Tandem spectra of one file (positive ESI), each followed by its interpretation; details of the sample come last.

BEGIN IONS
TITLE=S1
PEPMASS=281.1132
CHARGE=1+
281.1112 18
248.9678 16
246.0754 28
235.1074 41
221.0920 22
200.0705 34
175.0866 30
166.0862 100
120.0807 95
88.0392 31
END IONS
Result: Losses: CH2O2 (formic acid (or H2O + CO)) to 235.1074. Marker ions: 120.0807 phenylalanine immonium. Level 2: Asp-Phe | C13H16N2O5 | [M+H]+ | NC(CC(=O)O)C(=O)NC(Cc1ccccc1)C(=O)O. Observed at 4.7 min.

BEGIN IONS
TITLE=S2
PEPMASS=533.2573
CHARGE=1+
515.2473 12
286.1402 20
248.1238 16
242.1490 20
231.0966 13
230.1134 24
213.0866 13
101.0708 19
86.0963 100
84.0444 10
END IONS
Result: C21H37N6O10+; most likely C21H36N6O10 as [M+H]+. No structure assigned. (p = 0.99). Observed at 4.6 min.
Ranked candidates for C21H36N6O10 [M+H]+: CC(C)CC(NC(=O)C(CC(=O)O)NC(=O)CN)C(=O)NC(CCC(N)=O)C(=O)NC(C(=O)O)C(C)O (in silico), p=11%; other, p=89%

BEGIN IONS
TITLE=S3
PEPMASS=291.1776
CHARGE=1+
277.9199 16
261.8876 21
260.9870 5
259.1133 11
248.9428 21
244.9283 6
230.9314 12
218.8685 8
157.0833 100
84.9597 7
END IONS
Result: Composition C12H28NaO6+; not identified further. (p = 0.97). Observed at 5.0 min.

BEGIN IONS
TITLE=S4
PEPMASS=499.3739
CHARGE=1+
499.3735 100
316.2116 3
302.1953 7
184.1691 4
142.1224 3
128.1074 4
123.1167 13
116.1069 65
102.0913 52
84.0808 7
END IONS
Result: Fragments: 123.1167 C9H15+, 116.1069 C6H14NO+, 102.0913 C5H12NO+. C27H51N2O6+; most likely C27H50N2O6 as [M+H]+. No structure assigned. (p = 0.97). Observed at 5.1 min.

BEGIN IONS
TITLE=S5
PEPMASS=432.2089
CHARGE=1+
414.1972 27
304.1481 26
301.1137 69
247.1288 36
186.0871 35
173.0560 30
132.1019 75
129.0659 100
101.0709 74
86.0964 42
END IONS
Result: Assigned ions: 132.1019 C6H14NO2+, 129.0659 C5H9N2O2+, 101.0709 C4H9N2O+. C17H30N5O8+; most likely C17H29N5O8 as [M+H]+. No structure assigned. (p = 1.00). Observed at 4.9 min.

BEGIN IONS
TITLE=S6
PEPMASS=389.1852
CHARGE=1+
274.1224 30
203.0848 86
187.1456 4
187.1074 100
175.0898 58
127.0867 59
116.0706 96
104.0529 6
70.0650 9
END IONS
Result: Fragments: 187.1074 C8H15N2O3+, 116.0706 C5H10NO2+. C16H29N4O5S+; most likely C16H28N4O5S as [M+H]+. No structure assigned. (p = 1.00). Observed at 5.0 min.
Ranked candidates for C16H28N4O5S [M+H]+: CSCCC(NC(=O)C(C)N)C(=O)NC(C)C(=O)N1CCCC1C(=O)O (in silico), p=22%; other, p=78%

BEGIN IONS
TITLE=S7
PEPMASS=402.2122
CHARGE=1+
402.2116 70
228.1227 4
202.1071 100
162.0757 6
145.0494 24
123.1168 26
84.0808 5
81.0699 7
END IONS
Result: Peaks explained: 202.1071 C9H16NO4+, 123.1168 C9H15+. Composition C19H32NO8+; not identified further. (p = 0.98). Observed at 5.1 min.

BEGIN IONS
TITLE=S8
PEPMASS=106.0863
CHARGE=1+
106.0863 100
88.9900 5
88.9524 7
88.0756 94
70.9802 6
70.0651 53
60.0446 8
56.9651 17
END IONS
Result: Peaks explained: 88.0756 C4H10NO+, 70.0651 C4H8N+, 60.0446 C2H6NO+. Diethanolamine, OCCNCCO; C4H11NO2, [M+H]+. No standard was run. (p = 0.90). Observed at 5.1 min.
Ranked candidates for C4H11NO2 [M+H]+: Diethanolamine, OCCNCCO, p=90%; other, p=10%

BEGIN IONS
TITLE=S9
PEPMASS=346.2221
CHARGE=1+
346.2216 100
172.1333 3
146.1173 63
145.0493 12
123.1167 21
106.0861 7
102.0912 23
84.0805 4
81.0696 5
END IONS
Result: Peaks explained: 146.1173 C7H16NO2+, 102.0912 C5H12NO+. Composition C17H32NO6+; not identified further. (p = 0.95). Observed at 4.9 min.

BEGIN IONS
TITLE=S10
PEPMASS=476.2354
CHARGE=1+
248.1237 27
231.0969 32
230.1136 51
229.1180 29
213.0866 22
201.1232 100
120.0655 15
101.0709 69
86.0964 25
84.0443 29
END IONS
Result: Fragments: 201.1232 C9H17N2O3+, 101.0709 C4H9N2O+. C19H34N5O9+; most likely C19H33N5O9 as [M+H]+. No structure assigned. (p = 1.00). Observed at 4.6 min.

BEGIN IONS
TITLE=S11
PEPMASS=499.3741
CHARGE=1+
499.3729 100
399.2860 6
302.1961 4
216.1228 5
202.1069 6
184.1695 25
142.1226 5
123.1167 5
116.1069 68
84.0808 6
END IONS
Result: Peaks explained: 399.2860 C21H39N2O5+, 184.1695 C11H22NO+, 116.1069 C6H14NO+, 84.0808 C5H10N+. C27H51N2O6+; most likely C27H50N2O6 as [M+H]+. No structure assigned. (p = 0.92). Observed at 4.7 min.

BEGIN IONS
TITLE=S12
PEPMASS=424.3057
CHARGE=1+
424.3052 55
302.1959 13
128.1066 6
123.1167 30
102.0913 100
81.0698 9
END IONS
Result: Fragment formulas: 302.1959 C15H28NO5+, 128.1066 C7H14NO+, 123.1167 C9H15+, 102.0913 C5H12NO+, 81.0698 C6H9+. Composition C24H42NO5+; not identified further. (p = 0.99). Observed at 4.6 min.

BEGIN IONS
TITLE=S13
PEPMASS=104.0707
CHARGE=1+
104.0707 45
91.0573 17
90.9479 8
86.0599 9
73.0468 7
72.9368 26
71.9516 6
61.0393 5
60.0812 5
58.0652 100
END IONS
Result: Fragment formulas: 86.0599 C4H8NO+, 58.0652 C3H8N+. C4H10NO2+; most likely C4H9NO2 as [M+H]+. No structure assigned. (p = 1.00). Observed at 5.0 min.
Ranked candidates for C4H9NO2 [M+H]+: 2-aminobutyric acid, CCC(N)C(=O)O, p=34%; Dimethylglycine, CN(C)CC(=O)O, p=6%; 2-hydroxy-N,N-dimethylacetamide, CN(C)C(=O)CO, p=4%; other, p=56%

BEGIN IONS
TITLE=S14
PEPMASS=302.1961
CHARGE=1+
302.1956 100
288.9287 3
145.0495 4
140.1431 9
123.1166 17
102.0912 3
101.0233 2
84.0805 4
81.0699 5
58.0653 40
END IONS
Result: Main product ions: 123.1166 C9H15+, 58.0653 C3H8N+. C15H28NO5+; most likely C15H27NO5 as [M+H]+. No structure assigned. Likely class: Fatty Acyls. (p = 0.98). Observed at 5.0 min.
Ranked candidates for C15H27NO5 [M+H]+: CC1(C)CC(OC(=O)CCC(=O)OCCO)CC(C)(C)N1, p=45%; CC1(C)CC(OCCOC(=O)CCC(=O)O)CC(C)(C)N1 (in silico), p=3%; other, p=52%

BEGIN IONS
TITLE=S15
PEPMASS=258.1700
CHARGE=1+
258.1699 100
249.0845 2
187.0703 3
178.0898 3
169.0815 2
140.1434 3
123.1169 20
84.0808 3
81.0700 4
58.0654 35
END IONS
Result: Main product ions: 123.1169 C9H15+, 81.0700 C6H9+, 58.0654 C3H8N+. C13H24NO4+; most likely C13H23NO4 as [M+H]+. No structure assigned. (p = 0.98). Observed at 4.6 min.
Ranked candidates for C13H23NO4 [M+H]+: 4-oxo-4-(2,2,6,6-tetramethylpiperidin-4-yl)oxybutanoic acid, CC1(C)CC(OC(=O)CCC(=O)O)CC(C)(C)N1, p=39%; COC(=O)CC(=O)OC1CC(C)(C)NC(C)(C)C1, p=7%; other, p=54%

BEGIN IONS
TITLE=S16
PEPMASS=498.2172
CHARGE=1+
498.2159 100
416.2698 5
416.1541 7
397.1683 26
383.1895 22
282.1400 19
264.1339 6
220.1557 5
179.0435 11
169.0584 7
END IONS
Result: C19H33N5NaO9+; most likely C19H33N5O9 as [M+Na]+. No structure assigned. Another ion of the same compound would help confirm this. (p = 0.93). Observed at 4.6 min.

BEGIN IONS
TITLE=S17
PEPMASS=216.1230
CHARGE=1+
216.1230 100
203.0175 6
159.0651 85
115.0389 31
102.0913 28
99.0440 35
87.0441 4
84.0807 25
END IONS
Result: Main product ions: 159.0651 C7H11O4+, 115.0389 C5H7O3+, 102.0913 C5H12NO+, 99.0440 C5H7O2+. Composition C10H18NO4+; not identified further. (p = 0.99). Observed at 4.8 min.

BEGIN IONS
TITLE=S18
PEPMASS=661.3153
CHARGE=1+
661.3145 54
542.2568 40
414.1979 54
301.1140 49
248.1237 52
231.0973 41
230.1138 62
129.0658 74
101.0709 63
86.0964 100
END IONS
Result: Assigned ions: 248.1237 C9H18N3O5+, 129.0658 C5H9N2O2+, 101.0709 C4H9N2O+, 86.0964 C5H12N+. C26H45N8O12+; most likely C26H44N8O12 as [M+H]+. No structure assigned. (p = 0.99). Observed at 5.1 min.

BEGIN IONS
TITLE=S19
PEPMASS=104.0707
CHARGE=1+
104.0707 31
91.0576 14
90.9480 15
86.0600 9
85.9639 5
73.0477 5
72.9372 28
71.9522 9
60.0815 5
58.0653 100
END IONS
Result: Assigned ions: 86.0600 C4H8NO+, 58.0653 C3H8N+. C4H10NO2+; most likely C4H9NO2 as [M+H]+. No structure assigned. (p = 1.00). Observed at 4.7 min.
Ranked candidates for C4H9NO2 [M+H]+: 2-aminobutyric acid, CCC(N)C(=O)O, p=34%; Dimethylglycine, CN(C)CC(=O)O, p=6%; 2-hydroxy-N,N-dimethylacetamide, CN(C)C(=O)CO, p=4%; other, p=56%

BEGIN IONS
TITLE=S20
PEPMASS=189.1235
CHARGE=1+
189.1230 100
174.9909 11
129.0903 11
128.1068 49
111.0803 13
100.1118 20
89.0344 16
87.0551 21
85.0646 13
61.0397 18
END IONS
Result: Fragment formulas: 128.1068 C7H14NO+, 100.1118 C6H14N+, 87.0551 C3H7N2O+. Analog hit: prima-1 | O=C1C2CCN(CC2)C1(CO)CO | [M+NH4]+ | delta -14.0157 | -CH2. That gives C8H13NO3 ([M+NH4]+). Most simply one CH2 fewer (demethylated form or lower homolog), position undetermined. The link is tentative. Observed at 4.6 min.

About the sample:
Sample origin: Mus musculus
Acquired on: Q Exactive HF
Sample metadata: material: pancreatic islets
Data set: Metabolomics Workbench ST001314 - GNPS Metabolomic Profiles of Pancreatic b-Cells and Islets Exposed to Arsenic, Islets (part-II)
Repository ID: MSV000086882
